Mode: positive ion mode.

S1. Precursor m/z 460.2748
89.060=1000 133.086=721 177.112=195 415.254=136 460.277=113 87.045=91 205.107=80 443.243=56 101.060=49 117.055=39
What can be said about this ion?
C19H42NO11+; most likely C19H38O11 as [M+NH4]+. No structure assigned. Class: Carboxylic acids and derivatives. Estimated probability 0.93. tR 4.5 min.
Structure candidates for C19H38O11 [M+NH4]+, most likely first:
O=COCCOCCOCCOCCOCCOCCOCCOCCOCCO (in silico): 18%
O=C(O)CCOCCOCCOCCOCCOCCOCCOCCOCCO: 12%
not listed: 70%
Peak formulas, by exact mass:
m/z 460.277 C19H42NO11+ (precursor)
m/z 415.254 C18H39O10+ (loss of CH3NO)
m/z 205.107 C9H17O5+
m/z 177.112 C8H17O4+
m/z 101.060 C5H9O2+
m/z 89.060 C4H9O2+
m/z 87.045 C4H7O2+

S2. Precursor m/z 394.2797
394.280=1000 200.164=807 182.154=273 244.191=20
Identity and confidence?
The ion is C19H40NO7+. Estimated probability 1.00. tR 4.5 min.
Peak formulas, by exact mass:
m/z 394.280 C19H40NO7+ (precursor)
m/z 200.164 C11H22NO2+
m/z 182.154 C11H20NO+

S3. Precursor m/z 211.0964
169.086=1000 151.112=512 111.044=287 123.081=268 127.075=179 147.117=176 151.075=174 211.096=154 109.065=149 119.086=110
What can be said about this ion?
C11H15O4+; most likely C11H14O4 as [M+H]+. No structure assigned. Estimated probability 0.97. tR 4.5 min.
Peak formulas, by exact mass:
m/z 211.096 C11H15O4+ (precursor)
m/z 169.086 C9H13O3+ (loss of C2H2O)
m/z 151.075 C9H11O2+ (loss of C2H4O2)
m/z 127.075 C7H11O2+ (loss of C4H4O2)
m/z 119.086 C9H11+ (loss of C2H4O4)
m/z 111.044 C6H7O2+
m/z 109.065 C7H9O+

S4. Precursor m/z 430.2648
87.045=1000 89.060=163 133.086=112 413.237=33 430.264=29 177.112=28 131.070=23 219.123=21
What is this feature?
C18H40NO10+; most likely C18H36O10 as [M+NH4]+. No structure assigned. Estimated probability 1.00. tR 4.5 min.
Structure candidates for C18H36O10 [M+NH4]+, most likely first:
CC(=O)OCCOCCOCCOCCOCCOCCOCCOCCO (in silico): 19%
OCCOCCOCCOC=COCCOCCOCCOCCOCCO: 4%
not listed: 77%
Peak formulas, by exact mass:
m/z 430.264 C18H40NO10+ (precursor)
m/z 89.060 C4H9O2+
m/z 87.045 C4H7O2+

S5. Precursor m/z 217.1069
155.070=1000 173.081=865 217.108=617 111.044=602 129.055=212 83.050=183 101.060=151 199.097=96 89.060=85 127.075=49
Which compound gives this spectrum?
The ion is C10H17O5+. Estimated probability 0.99. tR 4.6 min.
Peak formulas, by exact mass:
m/z 217.108 C10H17O5+ (precursor)
m/z 199.097 C10H15O4+ (loss of H2O)
m/z 173.081 C8H13O4+ (loss of C2H4O)
m/z 155.070 C8H11O3+ (loss of C2H6O2)
m/z 129.055 C6H9O3+ (loss of C4H8O2)
m/z 127.075 C7H11O2+ (loss of C3H6O3)
m/z 111.044 C6H7O2+
m/z 101.060 C5H9O2+
m/z 89.060 C4H9O2+
m/z 83.050 C5H7O+

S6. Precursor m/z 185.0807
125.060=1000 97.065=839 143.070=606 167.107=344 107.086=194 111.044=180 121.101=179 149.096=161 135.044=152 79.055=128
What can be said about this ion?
C9H13O4+; most likely C9H12O4 as [M+H]+. No structure assigned. Estimated probability 0.81. tR 4.6 min.
Peak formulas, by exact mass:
m/z 143.070 C7H11O3+ (loss of C2H2O)
m/z 135.044 C8H7O2+ (loss of CH6O2)
m/z 125.060 C7H9O2+ (loss of C2H4O2)
m/z 111.044 C6H7O2+ (loss of C3H6O2)
m/z 107.086 C8H11+ (loss of CH2O4)
m/z 97.065 C6H9O+ (loss of C3H4O3)
m/z 79.055 C6H7+

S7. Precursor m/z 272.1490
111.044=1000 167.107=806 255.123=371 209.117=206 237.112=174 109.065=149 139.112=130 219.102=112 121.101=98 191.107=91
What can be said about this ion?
The ion is C13H22NO5+. Estimated probability 1.00. tR 4.6 min.
Peak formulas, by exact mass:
m/z 255.123 C13H19O5+ (loss of NH3)
m/z 237.112 C13H17O4+ (loss of H2O + NH3)
m/z 219.102 C13H15O3+ (loss of 2 H2O + NH3)
m/z 209.117 C12H17O3+ (loss of CH5NO2)
m/z 191.107 C12H15O2+ (loss of CH7NO3)
m/z 167.107 C10H15O2+
m/z 139.112 C9H15O+
m/z 111.044 C6H7O2+
m/z 109.065 C7H9O+

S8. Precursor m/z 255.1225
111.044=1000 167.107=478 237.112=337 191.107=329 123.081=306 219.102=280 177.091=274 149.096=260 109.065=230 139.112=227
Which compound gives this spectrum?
The ion is C13H19O5+. Estimated probability 0.99. tR 4.6 min.
Peak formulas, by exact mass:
m/z 237.112 C13H17O4+ (loss of H2O)
m/z 219.102 C13H15O3+ (loss of 2 H2O)
m/z 191.107 C12H15O2+ (loss of CH2O2 + H2O)
m/z 177.091 C11H13O2+ (loss of C2H6O3)
m/z 167.107 C10H15O2+ (loss of C3H4O3)
m/z 149.096 C10H13O+
m/z 139.112 C9H15O+
m/z 111.044 C6H7O2+
m/z 109.065 C7H9O+

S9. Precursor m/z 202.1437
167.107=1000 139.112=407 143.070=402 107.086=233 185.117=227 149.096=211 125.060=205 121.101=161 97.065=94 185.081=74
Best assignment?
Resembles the [M+NH4]+ spectrum of gamma-Octanolactone (CCCCC1CCC(=O)O1, m/z 160.1332); the precursor differs by +C2H2O. Likely C10H16O3, observed as [M+NH4]+. The link is tentative. tR 4.7 min.
Peak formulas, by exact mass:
m/z 185.117 C10H17O3+ (loss of NH3)
m/z 167.107 C10H15O2+ (loss of H2O + NH3)
m/z 149.096 C10H13O+ (loss of 2 H2O + NH3)
m/z 139.112 C9H15O+ (loss of CH5NO2)
m/z 125.060 C7H9O2+ (loss of C3H11NO)
m/z 107.086 C8H11+ (loss of C2H9NO3)
m/z 97.065 C6H9O+

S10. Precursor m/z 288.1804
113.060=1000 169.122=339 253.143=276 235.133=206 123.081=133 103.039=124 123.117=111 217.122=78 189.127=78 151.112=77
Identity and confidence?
The ion is C14H26NO5+. Estimated probability 1.00. tR 4.7 min.
Peak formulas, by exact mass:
m/z 253.143 C14H21O4+ (loss of H2O + NH3)
m/z 235.133 C14H19O3+ (loss of 2 H2O + NH3)
m/z 217.122 C14H17O2+ (loss of H9NO3)
m/z 189.127 C13H17O+ (loss of CH9NO4)
m/z 169.122 C10H17O2+
m/z 151.112 C10H15O+
m/z 123.117 C9H15+
m/z 113.060 C6H9O2+
m/z 103.039 C4H7O3+

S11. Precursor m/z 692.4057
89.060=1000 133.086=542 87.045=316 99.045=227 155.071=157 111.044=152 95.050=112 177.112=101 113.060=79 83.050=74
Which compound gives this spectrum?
C30H62NO16+; most likely C30H58O16 as [M+NH4]+. No structure assigned. Estimated probability 0.96. tR 4.7 min.
Peak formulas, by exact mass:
m/z 177.112 C8H17O4+
m/z 155.071 C8H11O3+
m/z 113.060 C6H9O2+
m/z 111.044 C6H7O2+
m/z 99.045 C5H7O2+
m/z 95.050 C6H7O+
m/z 89.060 C4H9O2+
m/z 87.045 C4H7O2+
m/z 83.050 C5H7O+

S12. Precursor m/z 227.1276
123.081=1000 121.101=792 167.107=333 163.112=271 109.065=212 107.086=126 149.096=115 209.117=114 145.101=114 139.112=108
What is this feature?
C12H19O4+; most likely C12H18O4 as [M+H]+. No structure assigned. Estimated probability 0.84. tR 4.7 min.
Peak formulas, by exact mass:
m/z 209.117 C12H17O3+ (loss of H2O)
m/z 167.107 C10H15O2+ (loss of C2H4O2)
m/z 163.112 C11H15O+ (loss of CH2O2 + H2O)
m/z 149.096 C10H13O+ (loss of C2H6O3)
m/z 145.101 C11H13+ (loss of CH6O4)
m/z 139.112 C9H15O+ (loss of C3H4O3)
m/z 109.065 C7H9O+
m/z 107.086 C8H11+

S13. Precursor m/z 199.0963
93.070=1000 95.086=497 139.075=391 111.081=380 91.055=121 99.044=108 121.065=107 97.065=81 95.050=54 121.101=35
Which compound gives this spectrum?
C10H15O4+; most likely C10H14O4 as [M+H]+. No structure assigned. Estimated probability 0.82. tR 4.7 min.
Peak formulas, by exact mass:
m/z 139.075 C8H11O2+ (loss of C2H4O2)
m/z 121.065 C8H9O+ (loss of C2H6O3)
m/z 111.081 C7H11O+ (loss of C3H4O3)
m/z 99.044 C5H7O2+
m/z 97.065 C6H9O+
m/z 95.086 C7H11+
m/z 95.050 C6H7O+
m/z 93.070 C7H9+
m/z 91.055 C7H7+

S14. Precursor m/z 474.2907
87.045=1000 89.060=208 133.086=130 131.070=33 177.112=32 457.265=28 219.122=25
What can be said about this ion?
C20H44NO11+; most likely C20H40O11 as [M+NH4]+. No structure assigned. Class: Organooxygen compounds. Estimated probability 1.00. tR 4.8 min.
Structure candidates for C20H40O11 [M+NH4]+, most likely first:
CC(=O)OCCOCCOCCOCCOCCOCCOCCOCCOCCO (in silico): 23%
not listed: 77%
Peak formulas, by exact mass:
m/z 89.060 C4H9O2+
m/z 87.045 C4H7O2+

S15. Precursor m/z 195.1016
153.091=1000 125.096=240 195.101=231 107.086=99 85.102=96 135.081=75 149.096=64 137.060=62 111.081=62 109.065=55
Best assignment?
The ion is C11H15O3+. Estimated probability 1.00. tR 4.8 min.
Peak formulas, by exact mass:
m/z 195.101 C11H15O3+ (precursor)
m/z 153.091 C9H13O2+ (loss of C2H2O)
m/z 149.096 C10H13O+ (loss of CH2O2)
m/z 137.060 C8H9O2+ (loss of C3H6O)
m/z 135.081 C9H11O+ (loss of C2H4O2)
m/z 125.096 C8H13O+ (loss of C3H2O2)
m/z 111.081 C7H11O+ (loss of C4H4O2)
m/z 109.065 C7H9O+ (loss of C4H6O2)
m/z 107.086 C8H11+ (loss of C3H4O3)

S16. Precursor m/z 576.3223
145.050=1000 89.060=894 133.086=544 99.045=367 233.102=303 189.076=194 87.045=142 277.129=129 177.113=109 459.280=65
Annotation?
C24H50NO14+; most likely C24H46O14 as [M+NH4]+. No structure assigned. Estimated probability 0.98. tR 4.8 min.
Structure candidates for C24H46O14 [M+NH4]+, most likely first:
O=C(O)CCC(=O)OCCOCCOCCOCCOCCOCCOCCOCCOCCOCCO (in silico): 16%
not listed: 84%
Peak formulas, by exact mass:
m/z 459.280 C20H43O11+
m/z 277.129 C12H21O7+
m/z 233.102 C10H17O6+
m/z 189.076 C8H13O5+
m/z 177.113 C8H17O4+
m/z 145.050 C6H9O4+
m/z 99.045 C5H7O2+
m/z 89.060 C4H9O2+
m/z 87.045 C4H7O2+

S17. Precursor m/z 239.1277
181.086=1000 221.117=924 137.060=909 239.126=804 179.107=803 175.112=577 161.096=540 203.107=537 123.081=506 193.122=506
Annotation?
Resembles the [M+H-H2O]+ spectrum of artemisinin (CC1CCC2C(C)C(=O)OC3OC4(C)CCC1C32OO4, m/z 265.1434); the precursor differs by -C2H2. Ion formula C13H19O4+. Treat the relationship as a lead only. tR 4.8 min.
Peak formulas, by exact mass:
m/z 239.126 C13H19O4+ (precursor)
m/z 221.117 C13H17O3+ (loss of H2O)
m/z 203.107 C13H15O2+ (loss of 2 H2O)
m/z 193.122 C12H17O2+ (loss of CH2O2)
m/z 181.086 C10H13O3+ (loss of C3H6O)
m/z 179.107 C11H15O2+ (loss of C2H4O2)
m/z 175.112 C12H15O+ (loss of CH2O2 + H2O)
m/z 161.096 C11H13O+ (loss of C2H6O3)

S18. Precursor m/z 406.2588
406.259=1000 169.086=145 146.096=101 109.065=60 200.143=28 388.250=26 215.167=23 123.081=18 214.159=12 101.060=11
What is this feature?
Best ion formula, uncertain: C23H36NO5+. Class: Steroids and steroid derivatives. Estimated probability 0.63. tR 4.8 min.
Structure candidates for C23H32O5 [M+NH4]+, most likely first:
Testosterone hemisuccinate, CC12CCC(=O)C=C1CCC1C2CCC2(C)C(OC(=O)CCC(=O)O)CCC12: 18%
not listed: 82%
Peak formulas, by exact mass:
m/z 406.259 C23H36NO5+ (precursor)
m/z 388.250 C23H34NO4+ (loss of H2O)
m/z 215.167 C15H21N+•
m/z 214.159 C15H20N+
m/z 200.143 C14H18N+
m/z 169.086 C9H13O3+
m/z 146.096 C10H12N+
m/z 109.065 C7H9O+
m/z 101.060 C5H9O2+

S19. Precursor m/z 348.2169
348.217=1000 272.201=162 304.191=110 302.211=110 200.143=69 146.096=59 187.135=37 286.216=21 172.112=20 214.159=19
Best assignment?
C20H30NO4+; most likely C20H29NO4 as [M+H]+. No structure assigned. Estimated probability 0.70. tR 4.8 min.
Peak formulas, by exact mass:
m/z 348.217 C20H30NO4+ (precursor)
m/z 304.191 C18H26NO3+ (loss of C2H4O)
m/z 302.211 C19H28NO2+ (loss of CH2O2)
m/z 286.216 C19H28NO+ (loss of CH2O3)
m/z 272.201 C18H26NO+ (loss of C2H4O3)
m/z 214.159 C15H20N+
m/z 200.143 C14H18N+
m/z 187.135 C13H17N+•
m/z 172.112 C12H14N+
m/z 146.096 C10H12N+

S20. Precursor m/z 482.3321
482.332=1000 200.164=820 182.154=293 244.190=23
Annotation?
The ion is C23H48NO9+. Estimated probability 0.91. tR 4.8 min.
Peak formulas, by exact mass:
m/z 482.332 C23H48NO9+ (precursor)
m/z 200.164 C11H22NO2+
m/z 182.154 C11H20NO+

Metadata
Source given for the study: environmental samples
Instrument: Q Exactive
Time: 20 h
Dose: 1 ng
Storage ph: 7
Treatment: xenobiotic mix spike
Material: seawater extracted on PPL resin
Setting: coastal seawater pier
Dataset: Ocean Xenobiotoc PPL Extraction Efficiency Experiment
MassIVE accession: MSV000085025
